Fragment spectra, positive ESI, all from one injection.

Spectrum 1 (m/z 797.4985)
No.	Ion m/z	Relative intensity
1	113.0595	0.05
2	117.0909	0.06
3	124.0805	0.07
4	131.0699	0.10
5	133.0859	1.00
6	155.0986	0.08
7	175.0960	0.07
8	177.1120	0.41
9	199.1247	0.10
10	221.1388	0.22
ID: Unknown. Retention time: 4.5 min.

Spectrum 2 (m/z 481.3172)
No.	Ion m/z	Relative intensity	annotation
1	87.0443	0.14	C4H7O2+
2	89.0599	1.00
3	99.0808	0.10	C6H11O+
4	133.0860	0.64
5	143.1067	0.05	C8H15O2+
6	177.1122	0.18
7	195.1228	0.04	C8H19O5+
8	239.1486	0.05	C10H23O6+
9	283.1758	0.04	C12H27O7+ (loss of C15H18)
10	464.2902	0.09
ID: The ion is best explained as C27H45O7+. Retention time: 4.4 min.

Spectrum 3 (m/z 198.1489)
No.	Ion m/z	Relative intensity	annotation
1	69.0699	0.31	C5H9+ (loss of C6H11NO2)
2	93.0702	0.14	C7H9+ (loss of C4H11NO2)
3	97.0651	0.15	C6H9O+ (loss of C5H11NO)
4	107.0858	0.16	C8H11+ (loss of C3H9NO2)
5	111.1171	0.10	C8H15+ (loss of C3H5NO2)
6	135.1168	0.52	C10H15+ (loss of CH5NO2)
7	152.1434	0.49	C10H18N+ (loss of CH2O2)
8	153.1274	0.29	C10H17O+ (loss of CH3NO)
9	170.1538	0.17	C10H20NO+ (loss of CO)
10	198.1487	1.00	C11H20NO2+ (precursor)
ID: The ion is C11H20NO2+. Confidence 1.00. Retention time: 4.4 min.

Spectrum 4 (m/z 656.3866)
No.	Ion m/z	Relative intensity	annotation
1	55.0181	0.09	C3H3O+
2	87.0442	0.05	C4H7O2+
3	89.0599	0.32	C4H9O2+
4	99.0444	1.00	C5H7O2+
5	99.0806	0.06	C6H11O+
6	130.1590	0.07
7	133.0859	0.21	C6H13O3+
8	177.1122	0.06	C8H17O4+
9	391.2330	0.05	C19H35O8+
10	401.2175	0.07
ID: Likely formula C30H54O14 ([M+NH4]+, ion C30H58NO14+). Confidence 0.98. Retention time: 5.9 min.

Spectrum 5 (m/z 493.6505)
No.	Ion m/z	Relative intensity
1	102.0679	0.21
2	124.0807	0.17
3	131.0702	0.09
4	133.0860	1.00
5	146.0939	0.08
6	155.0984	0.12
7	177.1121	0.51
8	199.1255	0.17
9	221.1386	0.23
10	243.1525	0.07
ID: No confident match or formula. Retention time: 4.4 min.

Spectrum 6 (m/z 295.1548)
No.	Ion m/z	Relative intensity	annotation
1	107.0858	0.36	C8H11+ (loss of C8H12O5)
2	109.0651	0.40	C7H9O+ (loss of C9H14O4)
3	111.0443	0.67	C6H7O2+ (loss of C10H16O3)
4	121.1013	0.35	C9H13+ (loss of C7H10O5)
5	123.0805	0.75	C8H11O+ (loss of C8H12O4)
6	231.1382	0.49	C15H19O2+ (loss of CH2O2 + H2O)
7	235.1326	0.38	C14H19O3+ (loss of C2H4O2)
8	249.1487	0.45	C15H21O3+ (loss of CH2O2)
9	277.1437	0.74	C16H21O4+ (loss of H2O)
10	295.1538	1.00	C16H23O5+ (precursor)
ID: Ion formula probably C16H23O5+. Confidence 0.89. Retention time: 4.9 min.

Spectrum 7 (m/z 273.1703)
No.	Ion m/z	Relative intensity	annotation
1	95.0858	0.53	C7H11+ (loss of C7H14O5)
2	97.0651	1.00	C6H9O+ (loss of C8H16O4)
3	99.0443	0.37	C5H7O2+ (loss of C9H18O3)
4	101.0601	0.38	C5H9O2+ (loss of C9H16O3)
5	109.0651	0.20	C7H9O+ (loss of C7H16O4)
6	109.1015	0.22	C8H13+ (loss of C6H12O5)
7	113.0599	0.32	C6H9O2+ (loss of C8H16O3)
8	123.0806	0.41	C8H11O+ (loss of C6H14O4)
9	137.0961	0.15	C9H13O+ (loss of C5H12O4)
10	255.1591	0.17	C14H23O4+ (loss of H2O)
ID: Likely formula C14H24O5 ([M+H]+, ion C14H25O5+). Confidence 0.86. Retention time: 4.5 min.

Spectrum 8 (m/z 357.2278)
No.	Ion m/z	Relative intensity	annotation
1	69.0699	0.70	C5H9+
2	97.0651	0.59	C6H9O+
3	109.1015	0.92	C8H13+
4	111.0443	0.72	C6H7O2+
5	123.0805	0.55	C8H11O+
6	125.0961	0.77	C8H13O+
7	143.1066	0.61	C8H15O2+
8	149.1325	1.00	C11H17+
9	153.0911	0.59	C9H13O2+
10	321.2064	0.66	C19H29O4+ (loss of 2 H2O)
ID: Likely formula C19H32O6 ([M+H]+, ion C19H33O6+). Confidence 0.87. Retention time: 5.7 min.

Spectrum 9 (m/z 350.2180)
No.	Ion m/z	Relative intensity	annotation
1	57.0338	0.06	C3H5O+
2	59.0494	0.08	C3H7O+
3	67.0543	0.07	C5H7+
4	69.0699	0.11	C5H9+
5	95.0495	0.06	C6H7O+
6	97.0651	0.31	C6H9O+
7	99.0444	0.09	C5H7O2+
8	101.0601	0.13	C5H9O2+
9	111.0807	0.18	C7H11O+
10	113.0599	1.00	C6H9O2+
ID: Likely formula C16H28O7 ([M+NH4]+, ion C16H32NO7+). Confidence 0.99. Retention time: 5.1 min.

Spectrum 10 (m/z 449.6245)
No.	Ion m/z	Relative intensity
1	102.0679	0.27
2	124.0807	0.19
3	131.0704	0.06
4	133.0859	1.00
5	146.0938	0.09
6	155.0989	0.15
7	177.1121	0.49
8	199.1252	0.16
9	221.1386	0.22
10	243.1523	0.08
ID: Unassigned. Retention time: 4.3 min.

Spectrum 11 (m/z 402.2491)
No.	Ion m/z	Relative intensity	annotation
1	74.0965	1.00
2	97.0651	0.28	C6H9O+
3	99.0443	0.22	C5H7O2+
4	109.0652	0.17	C7H9O+
5	113.0600	0.21	C6H9O2+
6	123.0805	0.25	C8H11O+
7	130.1591	0.22
8	137.0959	0.14	C9H13O+
9	139.0753	0.15	C8H11O2+
10	169.0858	0.19	C9H13O3+
ID: The ion is C20H36NO7+. Confidence 0.91. Retention time: 5.4 min.

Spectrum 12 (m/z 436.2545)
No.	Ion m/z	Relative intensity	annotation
1	74.0965	0.77
2	97.0651	1.00	C6H9O+
3	99.0444	0.60	C5H7O2+
4	101.0602	0.36	C5H9O2+
5	109.0651	0.34	C7H9O+
6	111.0808	0.34	C7H11O+
7	113.0600	0.73	C6H9O2+
8	115.0755	0.35	C6H11O2+
9	123.0806	0.45	C8H11O+
10	130.1591	0.44
ID: The ion is C20H38NO9+. Confidence 0.96. Retention time: 5.1 min.

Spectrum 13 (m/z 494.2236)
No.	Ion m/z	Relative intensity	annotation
1	97.0652	0.09	C6H9O+
2	101.0601	0.27	C5H9O2+
3	111.0444	0.42	C6H7O2+
4	123.0806	0.06	C8H11O+
5	129.0547	0.32	C6H9O3+
6	147.0654	0.09	C6H11O4+
7	185.0808	0.97	C9H13O4+
8	203.0912	0.65	C9H15O5+
9	313.1285	0.21	C15H21O7+ (loss of C6H15NO5)
10	331.1392	1.00	C15H23O8+ (loss of C6H13NO4)
ID: The ion is C21H36NO12+. Confidence 0.99. Retention time: 4.5 min.

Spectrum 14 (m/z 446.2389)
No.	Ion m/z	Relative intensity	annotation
1	74.0965	1.00
2	97.0651	0.46	C6H9O+
3	99.0443	0.25	C5H7O2+
4	109.0650	0.37	C7H9O+
5	113.0599	0.26	C6H9O2+
6	123.0806	0.45	C8H11O+
7	125.0598	0.23	C7H9O2+
8	130.1591	0.38
9	169.0859	0.55	C9H13O3+
10	185.0808	0.22	C9H13O4+
ID: The ion is C21H36NO9+. Confidence 0.97. Retention time: 5.0 min.

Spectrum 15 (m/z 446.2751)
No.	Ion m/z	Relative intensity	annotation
1	74.0965	1.00
2	97.0651	0.52	C6H9O+
3	99.0443	0.28	C5H7O2+
4	101.0601	0.18	C5H9O2+
5	109.0651	0.22	C7H9O+
6	111.0807	0.21	C7H11O+
7	113.0599	0.33	C6H9O2+
8	123.0806	0.36	C8H11O+
9	130.1590	0.36
10	169.0859	0.21	C9H13O3+
ID: The ion is C22H40NO8+. Confidence 0.99. Retention time: 5.7 min.

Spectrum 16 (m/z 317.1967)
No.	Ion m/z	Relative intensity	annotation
1	69.0699	0.15	C5H9+
2	83.0492	0.16	C5H7O+
3	101.0601	0.83	C5H9O2+
4	111.0443	1.00
5	129.0547	0.86	C6H9O3+ (loss of C10H20O3)
6	135.1168	0.44	C10H15+ (loss of C6H14O6)
7	147.0652	0.50	C6H11O4+ (loss of C10H18O2)
8	153.1274	0.63	C10H17O+ (loss of C6H12O5)
9	171.1379	0.46
10	281.1749	0.20	C16H25O4+ (loss of 2 H2O)
ID: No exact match. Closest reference: 3-hydroxydecanoyl glutamic acid, CCCCCCCC(O)CC(=O)NC(CCC(=O)O)C(=O)O ([M+H]+ 318.1911), shifted by -0.9952 (+CH -N). (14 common, 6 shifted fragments) Likely C16H28O6, observed as [M+H]+. The formula is firmer than the structure. Retention time: 5.9 min.

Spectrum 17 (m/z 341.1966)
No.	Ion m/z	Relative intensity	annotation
1	95.0858	0.31	C7H11+
2	97.0651	1.00	C6H9O+
3	99.0443	0.25	C5H7O2+
4	101.0601	0.33	C5H9O2+
5	109.0651	0.34	C7H9O+
6	111.0443	0.23	C6H7O2+
7	115.0755	0.32	C6H11O2+
8	121.1013	0.35	C9H13+
9	123.0806	0.57	C8H11O+
10	137.0960	0.30	C9H13O+
ID: Ion formula probably C18H29O6+. Confidence 0.80. Retention time: 4.6 min.

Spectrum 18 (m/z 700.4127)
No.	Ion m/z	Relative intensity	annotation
1	55.0181	0.07	C3H3O+
2	89.0599	0.25	C4H9O2+
3	99.0444	1.00	C5H7O2+
4	99.0806	0.06	C6H11O+
5	130.1590	0.05
6	133.0859	0.13	C6H13O3+
7	143.0706	0.05	C7H11O3+
8	177.1122	0.06	C8H17O4+
9	231.1229	0.04	C11H19O5+
10	401.2175	0.05
ID: Likely formula C32H58O15 ([M+NH4]+, ion C32H62NO15+). Class: Carboxylic acids and derivatives. Confidence 0.99. Retention time: 5.9 min.

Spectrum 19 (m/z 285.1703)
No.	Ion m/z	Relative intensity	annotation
1	97.0651	0.40	C6H9O+ (loss of C9H16O4)
2	99.0807	0.40	C6H11O+ (loss of C9H14O4)
3	123.0805	0.81	C8H11O+ (loss of C7H14O4)
4	139.0752	0.91	C8H11O2+ (loss of C7H14O3)
5	195.1378	0.63	C12H19O2+ (loss of C3H6O3)
6	203.1431	0.44	C14H19O+ (loss of CH6O4)
7	209.1172	0.50	C12H17O3+ (loss of C3H8O2)
8	221.1538	1.00	C14H21O2+ (loss of CH2O2 + H2O)
9	249.1486	0.65	C15H21O3+ (loss of 2 H2O)
10	267.1596	0.73	C15H23O4+ (loss of H2O)
ID: The ion is C15H25O5+. Confidence 0.99. Retention time: 4.7 min.

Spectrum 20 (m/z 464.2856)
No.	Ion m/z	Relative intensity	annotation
1	89.0599	0.78	C4H9O2+
2	93.0701	0.15	C7H9+
3	97.0651	0.18	C6H9O+
4	99.0444	0.14	C5H7O2+
5	121.0649	1.00	C8H9O+
6	133.0859	0.49	C6H13O3+
7	165.0910	0.48	C10H13O2+
8	177.1122	0.16	C8H17O4+
9	209.1172	0.20	C12H17O3+
10	447.2592	0.22	C22H39O9+ (loss of NH3)
ID: Likely formula C22H38O9 ([M+NH4]+, ion C22H42NO9+). Confidence 0.97. Retention time: 5.0 min.
Structure candidates for C22H38O9 [M+NH4]+, most likely first: 27% OCCOCCOCCOCCOCCOCCOCCOCCOc1ccccc1; 73% not listed

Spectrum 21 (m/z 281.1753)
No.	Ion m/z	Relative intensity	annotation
1	109.0651	0.28	C7H9O+ (loss of C9H16O3)
2	109.1014	0.31	C8H13+ (loss of C8H12O4)
3	123.0806	0.41	C8H11O+ (loss of C8H14O3)
4	135.0805	0.31	C9H11O+ (loss of C7H14O3)
5	137.0960	1.00	C9H13O+ (loss of C7H12O3)
6	217.1588	0.36	C15H21O+ (loss of CH2O2 + H2O)
7	235.1694	0.54	C15H23O2+ (loss of CH2O2)
8	245.1538	0.97	C16H21O2+ (loss of 2 H2O)
9	263.1646	0.54	C16H23O3+ (loss of H2O)
10	281.1751	0.65	C16H25O4+ (precursor)
ID: Ion formula probably C16H25O4+. Confidence 0.79. Retention time: 5.3 min.

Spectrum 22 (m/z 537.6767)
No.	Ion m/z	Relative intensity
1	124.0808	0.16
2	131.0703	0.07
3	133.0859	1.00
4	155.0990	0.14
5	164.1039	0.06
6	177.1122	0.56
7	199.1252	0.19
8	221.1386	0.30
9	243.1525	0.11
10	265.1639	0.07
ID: Unknown. Retention time: 4.5 min.

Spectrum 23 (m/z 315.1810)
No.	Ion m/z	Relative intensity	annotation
1	83.0856	0.64	C6H11+
2	107.0859	0.43	C8H11+
3	111.0443	0.65	C6H7O2+
4	125.0962	1.00	C8H13O+ (loss of C8H14O5)
5	127.0754	0.63	C7H11O2+ (loss of C9H16O4)
6	135.0804	0.44	C9H11O+ (loss of C7H16O5)
7	143.1068	0.51	C8H15O2+ (loss of C8H12O4)
8	153.0911	0.48	C9H13O2+ (loss of C7H14O4)
9	251.1642	0.51	C15H23O3+ (loss of CH2O2 + H2O)
10	269.1751	0.56	C15H25O4+ (loss of CH2O2)
ID: The ion is C16H27O6+. Confidence 0.97. Retention time: 4.5 min.

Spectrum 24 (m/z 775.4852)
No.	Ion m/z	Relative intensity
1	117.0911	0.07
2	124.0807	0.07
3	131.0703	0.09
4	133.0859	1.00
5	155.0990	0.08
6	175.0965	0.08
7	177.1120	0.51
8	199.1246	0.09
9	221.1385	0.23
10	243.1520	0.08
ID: No annotation. Retention time: 4.4 min.

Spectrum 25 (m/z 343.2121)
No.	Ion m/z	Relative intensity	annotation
1	139.0752	0.82	C8H11O2+
2	179.1064	1.00	C11H15O2+ (loss of C7H16O4)
3	205.1223	0.87
4	217.1589	0.84	C15H21O+ (loss of C3H10O5)
5	221.1537	0.95	C14H21O2+ (loss of C4H10O4)
6	245.1538	0.69	C16H21O2+ (loss of C2H10O4)
7	251.1277	0.95
8	263.1643	0.76	C16H23O3+ (loss of C2H8O3)
9	307.1898	0.79	C18H27O4+ (loss of 2 H2O)
10	325.2013	0.77	C18H29O5+ (loss of H2O)
ID: Likely formula C18H30O6 ([M+H]+, ion C18H31O6+). Confidence 0.91. Retention time: 4.3 min.

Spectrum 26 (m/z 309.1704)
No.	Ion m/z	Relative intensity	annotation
1	59.0494	1.00	C3H7O+
2	97.0651	0.20	C6H9O+
3	109.0651	0.29	C7H9O+
4	117.0912	0.26	C6H13O2+ (loss of C11H12O3)
5	123.0806	0.63	C8H11O+ (loss of C9H14O4)
6	245.1540	0.21	C16H21O2+ (loss of CH2O2 + H2O)
7	273.1490	0.19	C17H21O3+ (loss of 2 H2O)
8	291.1240	0.23
9	291.1597	0.34	C17H23O4+ (loss of H2O)
10	309.1698	0.46	C17H25O5+ (precursor)
ID: The ion is C17H25O5+. Confidence 0.95. Retention time: 4.6 min.

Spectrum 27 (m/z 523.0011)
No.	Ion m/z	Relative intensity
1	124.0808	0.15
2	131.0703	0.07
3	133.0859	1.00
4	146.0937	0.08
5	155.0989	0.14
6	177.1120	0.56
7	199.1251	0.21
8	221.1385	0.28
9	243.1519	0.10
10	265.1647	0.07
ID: No confident match or formula. Retention time: 4.4 min.

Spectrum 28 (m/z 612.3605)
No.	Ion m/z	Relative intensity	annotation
1	55.0182	0.06	C3H3O+
2	74.0965	0.12
3	81.0701	0.04	C6H9+
4	89.0599	0.17	C4H9O2+
5	97.0652	0.04
6	99.0444	1.00	C5H7O2+
7	99.0805	0.05	C6H11O+
8	123.0802	0.05	C8H11O+
9	130.1592	0.29
10	133.0861	0.09	C6H13O3+
ID: The ion is C28H54NO13+. Confidence 1.00. Retention time: 6.0 min.

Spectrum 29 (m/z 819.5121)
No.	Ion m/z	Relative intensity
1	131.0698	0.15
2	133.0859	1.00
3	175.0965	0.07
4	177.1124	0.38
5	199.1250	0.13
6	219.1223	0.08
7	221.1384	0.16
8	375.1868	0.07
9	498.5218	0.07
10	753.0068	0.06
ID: Not annotated. Retention time: 4.5 min.

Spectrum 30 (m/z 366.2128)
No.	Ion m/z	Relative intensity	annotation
1	55.0545	0.17	C4H7+
2	57.0338	0.35	C3H5O+
3	59.0494	0.15	C3H7O+
4	74.0965	0.19
5	95.0858	0.49	C7H11+
6	97.0651	0.45	C6H9O+
7	99.0444	0.43	C5H7O2+
8	101.0601	1.00	C5H9O2+
9	111.0807	0.35	C7H11O+
10	113.0600	0.23	C6H9O2+
ID: Likely formula C16H28O8 ([M+NH4]+, ion C16H32NO8+). Confidence 0.92. Retention time: 5.6 min.

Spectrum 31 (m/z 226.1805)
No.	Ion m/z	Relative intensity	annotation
1	81.0700	0.21	C6H9+ (loss of C7H15NO2)
2	83.0856	0.23	C6H11+ (loss of C7H13NO2)
3	95.0857	0.18	C7H11+ (loss of C6H13NO2)
4	97.1014	0.14	C7H13+ (loss of C6H11NO2)
5	107.0857	0.13	C8H11+ (loss of C5H13NO2)
6	121.1012	0.11	C9H13+ (loss of C4H11NO2)
7	163.1479	0.26	C12H19+ (loss of CH5NO2)
8	180.1743	0.52	C12H22N+ (loss of CH2O2)
9	198.1848	0.11	C12H24NO+ (loss of CO)
10	226.1800	1.00	C13H24NO2+ (precursor)
ID: The ion is C13H24NO2+. Confidence 1.00. Retention time: 5.2 min.

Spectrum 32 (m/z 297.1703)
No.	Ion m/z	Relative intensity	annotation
1	83.0856	0.58	C6H11+
2	109.0651	0.40	C7H9O+ (loss of C9H16O4)
3	111.0443	0.73	C6H7O2+ (loss of C10H18O3)
4	123.0805	0.41	C8H11O+ (loss of C8H14O4)
5	135.0804	0.79	C9H11O+ (loss of C7H14O4)
6	195.1014	0.43	C11H15O3+ (loss of C5H10O2)
7	209.1535	0.69	C13H21O2+ (loss of C3H4O3)
8	251.1642	1.00	C15H23O3+ (loss of CH2O2)
9	279.1592	0.59	C16H23O4+ (loss of H2O)
10	297.1699	0.38	C16H25O5+ (precursor)
ID: The ion is C16H25O5+. Confidence 0.99. Retention time: 5.1 min.

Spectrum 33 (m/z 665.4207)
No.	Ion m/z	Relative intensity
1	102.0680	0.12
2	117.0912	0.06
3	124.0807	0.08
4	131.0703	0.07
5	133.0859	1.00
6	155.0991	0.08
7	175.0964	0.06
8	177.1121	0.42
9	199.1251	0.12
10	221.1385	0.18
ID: Not annotated. Retention time: 4.3 min.

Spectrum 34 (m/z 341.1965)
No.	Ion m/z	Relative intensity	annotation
1	95.0858	0.33	C7H11+
2	97.0651	1.00	C6H9O+
3	99.0443	0.32	C5H7O2+
4	101.0601	0.20	C5H9O2+
5	109.0651	0.19	C7H9O+
6	109.1014	0.20	C8H13+
7	115.0756	0.26	C6H11O2+
8	121.1013	0.25	C9H13+
9	123.0805	0.49	C8H11O+
10	137.0960	0.29	C9H13O+
ID: Ion formula probably C18H29O6+. Confidence 0.80. Retention time: 5.3 min.

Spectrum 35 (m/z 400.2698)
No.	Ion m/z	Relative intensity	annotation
1	57.0701	0.43	C4H9+
2	74.0965	0.83	C4H12N+
3	89.0599	0.41
4	121.0649	0.45	C8H9O+
5	123.0805	0.20	C8H11O+
6	130.1590	0.20	C8H20N+
7	133.0859	0.19
8	165.0910	0.33	C10H13O2+
9	271.1541	1.00	C14H23O5+ (loss of C7H15NO)
10	347.2216	0.18	C21H31O4+ (loss of 2 H2O + NH3)
ID: Ion formula probably C21H38NO6+. Confidence 0.85. Retention time: 6.1 min.

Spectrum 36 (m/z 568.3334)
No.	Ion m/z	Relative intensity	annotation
1	55.0181	0.06	C3H3O+
2	74.0965	0.07
3	81.0700	0.04
4	89.0599	0.18	C4H9O2+
5	99.0444	1.00	C5H7O2+
6	99.0808	0.07	C6H11O+
7	130.1591	0.13
8	133.0860	0.12	C6H13O3+
9	143.0704	0.04
10	313.1649	0.05
ID: Likely formula C26H46O12 ([M+NH4]+, ion C26H50NO12+). Confidence 0.94. Retention time: 5.9 min.

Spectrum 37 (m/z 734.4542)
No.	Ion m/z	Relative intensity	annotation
1	55.0181	0.07	C3H3O+
2	73.0285	0.08	C3H5O2+
3	81.0700	0.08	C6H9+
4	87.0443	0.15	C4H7O2+
5	89.0599	0.91	C4H9O2+
6	99.0443	1.00	C5H7O2+
7	99.0807	0.17	C6H11O+
8	133.0858	0.57	C6H13O3+
9	177.1120	0.20	C8H17O4+
10	717.4277	0.07	C33H65O16+ (loss of NH3)
ID: Likely formula C33H64O16 ([M+NH4]+, ion C33H68NO16+). Confidence 0.97. Retention time: 4.9 min.

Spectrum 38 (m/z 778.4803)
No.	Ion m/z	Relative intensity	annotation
1	55.0181	0.08	C3H3O+
2	87.0442	0.15	C4H7O2+
3	89.0599	0.69	C4H9O2+
4	99.0443	1.00	C5H7O2+
5	99.0807	0.16	C6H11O+
6	133.0859	0.52	C6H13O3+
7	143.0707	0.05	C7H11O3+
8	143.1069	0.07	C8H15O2+
9	177.1120	0.13	C8H17O4+
10	187.1332	0.06	C10H19O3+
ID: Likely formula C35H68O17 ([M+NH4]+, ion C35H72NO17+). Confidence 0.98. Retention time: 5.0 min.
Structure candidates for C35H68O17 [M+NH4]+, most likely first: 16% C#CCOCCOCCOCCOCCOCCOCCOCCOCCOCCOCCOCCOCCOCCOCCOCCOCCO; 84% not listed

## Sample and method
Source given for the study: Cyanobacteria
MS platform: Q Exactive
Preparation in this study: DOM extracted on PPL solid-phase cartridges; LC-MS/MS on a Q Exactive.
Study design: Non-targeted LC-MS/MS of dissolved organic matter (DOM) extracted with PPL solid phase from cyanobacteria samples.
Extract: PPL solid phase extraction
Material: dissolved organic matter PPL extract
Data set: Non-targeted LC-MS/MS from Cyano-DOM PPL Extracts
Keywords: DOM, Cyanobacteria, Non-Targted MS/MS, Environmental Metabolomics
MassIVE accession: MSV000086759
